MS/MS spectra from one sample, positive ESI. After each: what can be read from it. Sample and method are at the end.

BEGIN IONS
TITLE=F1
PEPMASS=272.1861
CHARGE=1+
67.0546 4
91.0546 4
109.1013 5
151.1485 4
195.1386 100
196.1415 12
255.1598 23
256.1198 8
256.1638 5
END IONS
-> The ion is C14H26NO4+. Eluted at 12.2 min.
Fragment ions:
m/z 255.1598 C14H23O4+ loss of NH3
m/z 195.1386 C12H19O2+ loss of C2H7NO2
m/z 109.1013 C8H13+
m/z 91.0546 C7H7+

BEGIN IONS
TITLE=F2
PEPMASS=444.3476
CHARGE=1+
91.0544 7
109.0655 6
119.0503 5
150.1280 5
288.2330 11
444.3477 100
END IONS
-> The ion is C28H46NO3+. Eluted at 12.4 min.
Fragment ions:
m/z 444.3477 precursor
m/z 288.2330 C19H30NO+
m/z 150.1280 C10H16N+
m/z 119.0503 C8H7O+
m/z 109.0655 C7H9O+
m/z 91.0544 C7H7+
Ranked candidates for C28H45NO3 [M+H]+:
0.07 pentadecyl 1-(3-methylbenzoyl)pyrrolidine-2-carboxylate, CCCCCCCCCCCCCCCOC(=O)C1CCCN1C(=O)c1cccc(C)c1
0.03 2-[[(Z)-octadec-9-enoyl]amino]-4-phenylbutanoic acid, CCCCCCCCC=CCCCCCCCC(=O)NC(CCc1ccccc1)C(=O)O
0.90 something else

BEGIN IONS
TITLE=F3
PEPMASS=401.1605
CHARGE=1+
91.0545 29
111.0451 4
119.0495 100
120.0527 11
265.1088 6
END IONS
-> Likely formula C22H24O7 ([M+H]+, ion C22H25O7+). Likely class: Benzene and substituted derivatives. Eluted at 13.6 min.
Fragment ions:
m/z 265.1088 C14H17O5+
m/z 119.0495 C8H7O+
m/z 111.0451 C6H7O2+
m/z 91.0545 C7H7+

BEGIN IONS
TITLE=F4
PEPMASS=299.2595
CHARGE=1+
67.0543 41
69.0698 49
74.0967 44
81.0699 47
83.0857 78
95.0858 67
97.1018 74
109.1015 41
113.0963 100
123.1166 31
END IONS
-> The ion is C18H35O3+. Eluted at 17.1 min.
Fragment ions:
m/z 123.1166 C9H15+
m/z 113.0963 C7H13O+
m/z 109.1015 C8H13+
m/z 97.1018 C7H13+
m/z 95.0858 C7H11+
m/z 83.0857 C6H11+
m/z 81.0699 C6H9+
m/z 69.0698 C5H9+
m/z 67.0543 C5H7+

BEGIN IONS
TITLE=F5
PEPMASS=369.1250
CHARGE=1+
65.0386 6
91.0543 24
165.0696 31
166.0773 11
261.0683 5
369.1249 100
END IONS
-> Likely formula C21H21O4P ([M+H]+, ion C21H22O4P+). Likely class: Organic phosphoric acids and derivatives. Eluted at 17.1 min.
Fragment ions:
m/z 369.1249 precursor
m/z 261.0683 C14H14O3P+
m/z 166.0773 C13H10+•
m/z 165.0696 C13H9+
m/z 91.0543 C7H7+
m/z 65.0386 C5H5+
Ranked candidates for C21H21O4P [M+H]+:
0.30 Tri-o-tolyl phosphate, Cc1ccccc1OP(=O)(Oc1ccccc1C)Oc1ccccc1C
0.22 Tris(4-methylphenyl) phosphate, Cc1ccc(OP(=O)(Oc2ccc(C)cc2)Oc2ccc(C)cc2)cc1
0.13 Tri-m-Tolyl Phosphate, Cc1cccc(OP(=O)(Oc2cccc(C)c2)Oc2cccc(C)c2)c1
0.03 Cc1ccc(OP(=O)(Oc2cccc(C)c2)Oc2cccc(C)c2)cc1
0.32 something else

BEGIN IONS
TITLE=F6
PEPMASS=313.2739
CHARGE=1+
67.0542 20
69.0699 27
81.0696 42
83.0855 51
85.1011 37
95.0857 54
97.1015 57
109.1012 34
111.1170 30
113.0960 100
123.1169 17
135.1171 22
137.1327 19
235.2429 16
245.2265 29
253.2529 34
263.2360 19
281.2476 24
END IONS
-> The ion is C19H37O3+. Likely class: Fatty Acyls. Eluted at 19.0 min.
Fragment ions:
m/z 281.2476 C18H33O2+ loss of CH4O
m/z 263.2360 C18H31O+ loss of CH6O2
m/z 253.2529 C17H33O+ loss of C2H4O2
m/z 245.2265 C18H29+ loss of CH8O3
m/z 235.2429 C17H31+ loss of C2H6O3
m/z 137.1327 C10H17+
m/z 135.1171 C10H15+
m/z 123.1169 C9H15+
m/z 113.0960 C7H13O+
m/z 111.1170 C8H15+
m/z 109.1012 C8H13+
m/z 97.1015 C7H13+
m/z 95.0857 C7H11+
m/z 85.1011 C6H13+
m/z 83.0855 C6H11+
m/z 81.0696 C6H9+
m/z 69.0699 C5H9+
m/z 67.0542 C5H7+

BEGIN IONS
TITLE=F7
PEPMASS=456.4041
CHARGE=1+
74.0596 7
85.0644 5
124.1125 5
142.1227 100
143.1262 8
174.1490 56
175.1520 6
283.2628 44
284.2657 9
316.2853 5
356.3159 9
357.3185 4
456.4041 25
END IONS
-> Tentative composition C27H54NO4+. Eluted at 21.9 min.
Fragment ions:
m/z 456.4041 precursor
m/z 356.3159 C21H42NO3+
m/z 316.2853 C18H38NO3+
m/z 283.2628 C18H35O2+
m/z 174.1490 C9H20NO2+
m/z 142.1227 C8H16NO+
m/z 124.1125 C8H14N+
m/z 85.0644 C5H9O+
m/z 74.0596 C3H8NO+

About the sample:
Species: Pseudo-nitzschia multistriata
Acquired on: Bruker Daltonics maXis series
Sample: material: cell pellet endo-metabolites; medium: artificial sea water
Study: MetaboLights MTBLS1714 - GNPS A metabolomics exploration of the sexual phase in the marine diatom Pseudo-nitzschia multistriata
Tags: GNPS Metabolomics MetaboLights
